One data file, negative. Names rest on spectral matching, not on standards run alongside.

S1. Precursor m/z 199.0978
199.098:28[precursor] 182.090:3 181.087:32[C10H13O3- loss of H2O] 171.045:1 169.088:1 163.076:1 156.895:1 155.108:9[C9H15O2- loss of CO2] 138.971:1 137.097:4 135.082:2 127.040:2 125.098:7[C8H13O- loss of C2H2O3] 119.087:3 119.050:1 113.025:3 112.049:5 111.082:1 111.045:100[C6H7O2- loss of C4H8O2] 109.066:1 99.045:1 96.960:4 92.998:1 85.066:1 85.030:2 83.051:2 83.014:1 73.030:1 72.993:2 71.050:2 69.035:17[C4H5O- loss of C6H10O3] 67.055:10[C5H7- loss of C5H8O4] 61.988:1 59.014:2 57.035:7[C3H5O- loss of C7H10O3]
ID: Likely formula C10H16O4 ([M-H]-, ion C10H15O4-). Collision energy 27.5.

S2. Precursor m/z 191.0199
191.020:10[precursor] 176.012:1 175.076:1 173.061:1 163.077:2 161.061:2 147.030:3 145.066:2 133.066:1 132.058:1 131.035:2 129.020:1 111.009:7[C5H3O3- loss of CH4O4] 103.004:1 93.035:2 87.009:3 86.033:3 85.030:100[C4H5O2- loss of C2H2O5] 84.022:3 83.014:2 75.009:2 73.029:3 71.014:4 59.014:26[C2H3O2- loss of C4H4O5] 57.035:16[C3H5O- loss of C3H2O6] 55.019:3
ID: Likely formula C6H8O7 ([M-H]-, ion C6H7O7-). Collision energy 27.5.
Candidates for C6H8O7 [M-H]-, with the chance of each: Citric acid, O=C(O)CC(O)(CC(=O)O)C(=O)O, p=21%; galactaro-1,5-lactone, O=C1OC(C(=O)O)C(O)C(O)C1O, p=21%; Glucaro-1,4-lactone, O=C1OC(C(O)C(=O)O)C(O)C1O, p=18%; 2,3,4,5-tetrahydroxy-6-oxohex-2-enoic acid, O=CC(O)C(O)C(O)=C(O)C(=O)O, p=7%; other, p=33%

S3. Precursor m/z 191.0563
191.056:13[precursor] 131.035:13[C5H7O4- loss of C2H4O2] 129.020:1 111.009:13[C5H3O3- loss of C2H8O3] 103.040:2 101.025:1 87.009:11[C3H3O3- loss of C4H8O3] 86.033:2 85.030:50[C4H5O2- loss of C3H6O4] 84.022:2 83.014:1 73.030:12[C3H5O2- loss of C4H6O4] 71.014:5[C3H3O2- loss of C4H8O4] 70.005:2 69.035:1 60.017:2 59.014:100[C2H3O2- loss of C5H8O4] 57.034:9[C3H5O- loss of C4H6O5] 55.019:2
ID: Ion formula C7H11O6-; adduct and structure open. Collision energy 27.5.

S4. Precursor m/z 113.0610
113.061:71[precursor] 95.014:3 86.025:7 85.030:100[C4H5O2- loss of C2H4] 84.022:12 83.014:5[C4H3O2- loss of C2H6] 75.886:3 72.009:3 71.014:7[C3H3O2- loss of C3H6] 69.035:15[C4H5O- loss of C2H4O] 68.996:30 66.035:8 57.034:43[C3H5O- loss of C3H4O] 55.019:10[C3H3O- loss of C3H6O]
ID: Likely formula C6H10O2 ([M-H]-, ion C6H9O2-). Collision energy 27.5.
Candidates for C6H10O2 [M-H]-, with the chance of each: Ethyl methacrylate, C=C(C)C(=O)OCC, p=44%; Ethyl crotonate, CC=CC(=O)OCC, p=10%; 2-Hexenoic acid, CCCC=CC(=O)O, p=9%; 3-ethoxy-2-methylprop-2-enal, CCOC=C(C)C=O, p=7%; other, p=30%

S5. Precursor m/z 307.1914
307.191:56[precursor] 290.185:10 289.181:100[C18H25O3- loss of H2O] 271.170:4[C18H23O2- loss of 2 H2O] 263.201:4 246.194:6 245.191:52[C17H25O- loss of CH2O3] 225.113:11[C12H17O4- loss of C6H10] 210.121:4 209.118:58[C12H17O3- loss of C6H10O] 207.102:13[C12H15O3- loss of C6H12O] 191.144:24[C13H19O- loss of C5H8O3] 191.108:5[C12H15O2- loss of C6H12O2] 185.118:27[C10H17O3- loss of C8H10O] 181.124:7[C11H17O2- loss of C7H10O2] 167.108:4[C10H15O2- loss of C8H12O2] 165.128:4[C11H17O- loss of C7H10O3] 163.113:19[C11H15O- loss of C7H12O3] 142.027:3 141.129:4[C9H17O- loss of C9H10O3] 137.097:18[C9H13O- loss of C9H14O3] 135.082:4[C9H11O- loss of C9H16O3] 125.097:21[C8H13O- loss of C10H14O3] 123.082:6[C8H11O- loss of C10H16O3] 123.045:12[C7H7O2- loss of C11H20O2] 109.066:3 97.066:10[C6H9O-] 97.030:6[C5H5O2-] 95.050:4[C6H7O-] 83.050:5[C5H7O-] 83.014:8[C4H3O2-] 81.035:8[C5H5O-] 80.027:3 69.035:3 59.014:12[C2H3O2-] 57.034:6[C3H5O-]
ID: Ion formula C18H27O4-; adduct and structure open. Collision energy 27.5.

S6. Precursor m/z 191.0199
191.020:15[precursor] 173.009:1 147.030:2 131.035:9 129.019:5[C5H5O4- loss of CH2O3] 112.012:3 111.009:57[C5H3O3- loss of CH4O4] 103.040:2 101.025:1 87.009:27[C3H3O3- loss of C3H4O4] 86.033:2 85.030:100[C4H5O2- loss of C2H2O5] 84.022:2 83.014:3 75.009:2 73.030:9[C3H5O2- loss of C3H2O5] 71.014:6[C3H3O2- loss of C3H4O5] 70.905:1 70.901:1 69.034:1 68.998:1 67.019:1 60.017:1 59.014:85[C2H3O2- loss of C4H4O5] 57.034:19[C3H5O- loss of C3H2O6] 55.019:3
ID: Likely formula C6H8O7 ([M-H]-, ion C6H7O7-). Collision energy 27.5.
Candidates for C6H8O7 [M-H]-, with the chance of each: Citric acid, O=C(O)CC(O)(CC(=O)O)C(=O)O, p=43%; Isocitric acid, O=C(O)CC(C(=O)O)C(O)C(=O)O, p=8%; 2,3,4,5-tetrahydroxy-6-oxohex-2-enoic acid, O=CC(O)C(O)C(O)=C(O)C(=O)O, p=7%; other, p=42%

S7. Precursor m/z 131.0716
131.072:57[precursor] 129.056:2 113.061:2 86.069:6 85.066:100[C5H9O- loss of CH2O2] 85.029:2 73.030:19[C3H5O2- loss of C3H6O] 71.014:8[C3H3O2- loss of C3H8O] 69.035:7[C4H5O- loss of C2H6O2] 59.014:2 57.035:1
ID: Ion formula C6H11O3-; adduct and structure open. Class: Fatty Acyls. Collision energy 27.5.

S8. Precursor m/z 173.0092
173.009:18[precursor] 155.035:5 154.999:2 144.002:3 142.999:62[C5H3O5- loss of CH2O] 130.051:3 129.056:3 129.019:8[C5H5O4- loss of CO2] 128.072:7 124.988:25 115.004:5[C4H3O4- loss of C2H2O2] 112.988:35[C4HO4- loss of C2H4O2] 111.045:8 111.009:22[C5H3O3- loss of CH2O3] 101.025:2 100.077:3 99.009:38[C4H3O3- loss of C2H2O3] 96.993:5[C4HO3- loss of C2H4O3] 93.035:5 88.041:11 87.009:6[C3H3O3- loss of C3H2O3] 85.066:5 85.030:24[C4H5O2- loss of C2O4] 83.050:2 83.014:13[C4H3O2- loss of C2H2O4] 73.029:7[C3H5O2- loss of C3O4] 72.993:6[C2HO3- loss of C4H4O3] 72.017:3 71.014:100[C3H3O2- loss of C3H2O4] 68.998:4[C3HO2- loss of C3H4O4] 67.019:3[C4H3O- loss of C2H2O5] 59.014:11[C2H3O2- loss of C4H2O4] 58.030:6 57.034:5[C3H5O- loss of C3O5] 55.019:8[C3H3O- loss of C3H2O5] 53.003:2[C3HO- loss of C3H4O5]
ID: Level 3: C6H6O6 | [M-H]- | Dehydroascorbic acid or isomer | O=C1OC(C(O)CO)C(=O)C1=O. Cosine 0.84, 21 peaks. Collision energy 27.5.

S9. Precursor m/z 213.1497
213.150:80[precursor] 199.098:1 195.140:4 156.111:8 155.108:100[C9H15O2- loss of C3H6O] 154.095:2 153.092:27[C9H13O2- loss of C3H8O] 151.077:1 140.080:2 139.077:31[C8H11O2- loss of C4H10O] 138.100:1 138.069:8 137.097:13[C9H13O- loss of C3H8O2] 137.061:1 129.056:3 127.077:4 125.061:2 124.053:9 123.082:1 121.066:1 113.061:6[C6H9O2- loss of C6H12O] 112.053:1 109.066:1 98.037:5 97.030:1 96.960:2 95.050:6[C6H7O- loss of C6H14O2] 87.009:1 85.066:2 84.022:3 57.034:14[C3H5O- loss of C9H16O2]
ID: Ion formula C12H21O3-; adduct and structure open. Collision energy 27.5.

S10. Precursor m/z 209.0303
209.031:29[precursor] 192.023:1 191.020:21[C6H7O7- loss of H2O] 173.009:2 159.030:2 147.030:3[C5H7O5- loss of CH2O3] 142.999:4 133.014:10[C4H5O5- from *C(O)C(O)C(O)C(=O)O] 129.020:13[C5H5O4- loss of CH4O4] 115.004:2[C4H3O4- loss of C2H6O4] 112.988:2 111.009:5 103.004:2[C3H3O4- loss of C3H6O4] 101.025:2[C4H5O3- loss of C2H4O5] 99.009:1 96.960:2 89.025:9[C3H5O3- loss of C3H4O5] 87.009:7[C3H3O3- loss of C3H6O5] 86.033:4 85.030:100[C4H5O2- loss of C2H4O6] 84.022:3 83.014:3[C4H3O2- loss of C2H6O6] 75.009:5[C2H3O3- loss of C4H6O5] 73.029:1 72.993:5[C2HO3- loss of C4H8O5] 71.014:24[C3H3O2- loss of C3H6O6] 68.998:2[C3HO2- loss of C3H8O6] 59.014:16[C2H3O2- acetate or sugar cross-ring ion] 57.034:15[C3H5O- loss of C3H4O7] 55.019:2[C3H3O- loss of C3H6O7]
ID: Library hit: Mucic acid; C6H10O8; [M-H]-; O=C(O)C(O)C(O)C(O)C(O)C(=O)O. Stereochemistry is not determined. Compound class: Organic oxygen compounds / Organooxygen compounds. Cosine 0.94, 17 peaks. Collision energy 27.5.

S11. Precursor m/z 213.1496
213.150:81[precursor] 211.134:1 199.097:1 195.139:4[C12H19O2- loss of H2O] 156.111:7 155.108:100[C9H15O2- loss of C3H6O] 154.096:2 153.092:27[C9H13O2- loss of C3H8O] 151.077:1 140.081:2 139.077:30[C8H11O2- loss of C4H10O] 138.069:8 137.097:12[C9H13O- loss of C3H8O2] 129.056:2 128.072:1 127.077:4[C7H11O2- loss of C5H10O] 125.061:1 124.053:8 123.082:1 114.056:2 113.061:6[C6H9O2- loss of C6H12O] 109.066:1 98.038:5 97.030:1 96.960:2 95.050:5[C6H7O- loss of C6H14O2] 85.066:2 84.022:2 70.020:2 57.034:14[C3H5O- loss of C9H16O2]
ID: Ion formula C12H21O3-; adduct and structure open. Collision energy 27.5.

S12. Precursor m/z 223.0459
223.046:48[precursor] 208.038:1 206.039:2 205.035:46[C7H9O7- loss of H2O] 191.020:2 187.025:3 181.000:2 163.061:1 161.046:2 149.025:1 147.030:7[C5H7O5- loss of C2H4O3] 143.035:1 130.023:1 129.020:29[C5H5O4- loss of C2H6O4] 112.012:2 111.009:45[C5H3O3- loss of C2H8O5] 103.040:1 103.004:2 101.025:12[C4H5O3- loss of C3H6O5] 96.960:1 92.984:13[CHO5- loss of C6H10O3] 87.009:5[C3H3O3- loss of C4H8O5] 86.033:3 85.030:100[C4H5O2- loss of C3H6O6] 84.022:3 83.014:11[C4H3O2- loss of C3H8O6] 75.009:6[C2H3O3- loss of C5H8O5] 73.030:3 72.993:6[C2HO3- loss of C5H10O5] 71.014:14[C3H3O2- loss of C4H8O6] 68.998:2 59.014:20[C2H3O2- loss of C5H8O6] 57.034:20[C3H5O- loss of C4H6O7] 55.019:5[C3H3O- loss of C4H8O7]
ID: Likely formula C7H12O8 ([M-H]-, ion C7H11O8-). Class: Organooxygen compounds. Collision energy 27.5.
Candidates for C7H12O8 [M-H]-, with the chance of each: 2,3,5-trihydroxy-4-methoxyhexanedioic acid, COC(C(O)C(=O)O)C(O)C(O)C(=O)O, p=40%; 2,3,5,6-tetrahydroxyheptanedioic acid, O=C(O)C(O)C(O)CC(O)C(O)C(=O)O, p=5%; 2,3,4,5-tetrahydroxy-3-methylhexanedioic acid, CC(O)(C(O)C(=O)O)C(O)C(O)C(=O)O, p=4%; 2,3,4,5-tetrahydroxy-2-methylhexanedioic acid, CC(O)(C(=O)O)C(O)C(O)C(O)C(=O)O, p=3%; other, p=48%

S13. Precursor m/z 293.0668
293.068:1[precursor] 191.020:5[C6H7O7- loss of C8H6] 163.040:1 148.034:1 147.030:49[C5H7O5- loss of C9H6O2] 145.030:17[C9H5O2- loss of C5H8O5] 129.020:2 119.050:3 119.036:1 117.035:4[C8H5O- loss of C6H8O6] 113.025:1 103.004:1 101.061:1 101.025:2 96.960:2 89.025:3 86.033:2 85.030:100[C4H5O2-] 84.022:2 83.014:2 75.009:1 72.993:4 71.014:6[C3H3O2-] 59.014:10[C2H3O2-] 57.034:10[C3H5O-] 55.019:1
ID: Likely formula C14H14O7 ([M-H]-, ion C14H13O7-). Class: Cinnamic acids and derivatives. Collision energy 27.5.

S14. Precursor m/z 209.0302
209.030:35[precursor] 192.023:2 191.020:27[C6H7O7- loss of H2O] 173.010:2 147.030:4[C5H7O5- loss of CH2O3] 133.014:10[C4H5O5- from *C(O)C(O)C(O)C(=O)O] 129.020:8[C5H5O4- loss of CH4O4] 115.004:2[C4H3O4- loss of C2H6O4] 111.009:4 103.004:2[C3H3O4- loss of C3H6O4] 101.024:1[C4H5O3- loss of C2H4O5] 89.024:8[C3H5O3- loss of C3H4O5] 87.009:4[C3H3O3- loss of C3H6O5] 86.033:3 85.030:100[C4H5O2- loss of C2H4O6] 84.022:3 83.014:2[C4H3O2- loss of C2H6O6] 75.009:4[C2H3O3- loss of C4H6O5] 73.030:1 72.993:6[C2HO3- loss of C4H8O5] 71.014:24[C3H3O2- loss of C3H6O6] 69.896:1 68.998:1[C3HO2- loss of C3H8O6] 59.014:14[C2H3O2- acetate or sugar cross-ring ion] 57.034:11[C3H5O- loss of C3H4O7] 55.019:2[C3H3O- loss of C3H6O7]
ID: Mucic acid, C6H10O8, [M-H]-, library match (level 2). SMILES O=C(O)C(O)C(O)C(O)C(O)C(=O)O A positional isomer or stereoisomer could give the same spectrum. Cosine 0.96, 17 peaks. Collision energy 27.5.

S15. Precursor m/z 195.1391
195.139:100[precursor] 193.124:1 188.078:1 179.108:5[C11H15O2- loss of CH4] 177.129:6[C12H17O- loss of H2O] 167.144:2[C11H19O- loss of CO] 166.132:1 165.128:7[C11H17O- loss of CH2O] 161.097:2 151.113:4[C10H15O- loss of C2H4O] 150.100:1 149.097:13[C10H13O- loss of C2H6O] 140.116:1 139.113:9[C9H15O- loss of C3H4O] 137.097:8[C9H13O- loss of C3H6O] 135.082:2 135.066:1 134.074:1 124.085:1 123.082:12[C8H11O- loss of C4H8O] 121.102:1 121.066:1 111.082:1 109.066:2[C7H9O- loss of C5H10O] 97.066:1 95.051:1 85.066:1 84.054:1 83.050:24[C5H7O- loss of C7H12O] 79.971:1 71.050:1 69.034:1 59.014:6[C2H3O2- loss of C10H16] 58.038:1 57.034:50[C3H5O- loss of C9H14O] 55.019:1
ID: Ion formula C12H19O2-; adduct and structure open. Collision energy 27.5.

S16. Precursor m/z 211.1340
211.134:100[precursor] 196.038:1 193.123:4[C12H17O2- loss of H2O] 184.142:1 183.139:12[C11H19O2- loss of CO] 167.144:1[C11H19O- loss of CO2] 167.108:1[C10H15O2- loss of C2H4O] 165.129:1[C11H17O- loss of CH2O2] 164.983:1 151.062:1 123.009:1 95.014:1[C5H3O2- loss of C7H16O] 69.035:1[C4H5O- loss of C8H14O2] 61.988:4 59.014:1[C2H3O2- loss of C10H16O]
ID: Ion formula C12H19O3-; adduct and structure open. Class: Fatty Acyls. Collision energy 27.5.

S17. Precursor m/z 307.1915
307.191:79[precursor] 289.181:100[C18H25O3- loss of H2O] 263.203:8[C17H27O2- loss of CO2] 245.190:24[C17H25O- loss of CH2O3] 209.119:50[C12H17O3- loss of C6H10O] 191.144:8[C13H19O- loss of C5H8O3] 191.108:13[C12H15O2- loss of C6H12O2] 181.124:30[C11H17O2- loss of C7H10O2] 179.108:11[C11H15O2- loss of C7H12O2] 167.107:5[C10H15O2- loss of C8H12O2] 165.129:20[C11H17O- loss of C7H10O3] 155.108:8[C9H15O2- loss of C9H12O2] 151.113:16[C10H15O- loss of C8H12O3] 149.097:5[C10H13O- loss of C8H14O3] 137.097:5[C9H13O- loss of C9H14O3] 123.081:7[C8H11O- loss of C10H16O3] 111.082:6[C7H11O- loss of C11H16O3] 109.066:8[C7H9O- loss of C11H18O3] 97.066:18[C6H9O-] 96.960:11 85.030:7[C4H5O2-] 83.050:9[C5H7O-] 72.993:56[C2HO3-] 71.014:16[C3H3O2-] 69.034:7[C4H5O-] 61.988:6 59.014:29[C2H3O2-] 58.027:5 57.034:9[C3H5O-]
ID: Ion formula C18H27O4-; adduct and structure open. Collision energy 27.5.

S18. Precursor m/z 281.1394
281.140:1[precursor] 267.230:1 239.128:2 238.153:7 237.150:80[C14H21O3- loss of CO2] 219.139:5[C14H19O2- loss of CH2O3] 209.154:1 196.141:2 195.139:28[C12H19O2- loss of C3H2O3] 193.123:1 177.129:2 165.128:7[C11H17O- loss of C4H4O4] 153.092:14[C9H13O2- loss of C6H8O3] 149.097:3 139.077:2 137.097:20[C9H13O- loss of C6H8O4] 135.082:3 123.082:2 121.066:3 113.061:11[C6H9O2- loss of C9H12O3] 109.066:2 98.037:3 97.066:25[C6H9O- loss of C9H12O4] 95.050:2 88.049:3 87.045:100[C4H7O2- loss of C11H14O3] 84.054:1 83.050:40[C5H7O- loss of C10H14O4] 82.926:1 81.071:1 72.022:4 71.014:4 59.014:5[C2H3O2-] 57.034:40[C3H5O-]
ID: Likely formula C15H22O5 ([M-H]-, ion C15H21O5-). Collision energy 27.5.

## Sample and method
Study organism: Pithecellobium dulce
Mass spectrometer: Q Exactive
Project: Reference metabolome of Pithecellobium dulce, several tissues, redundant spectra removed
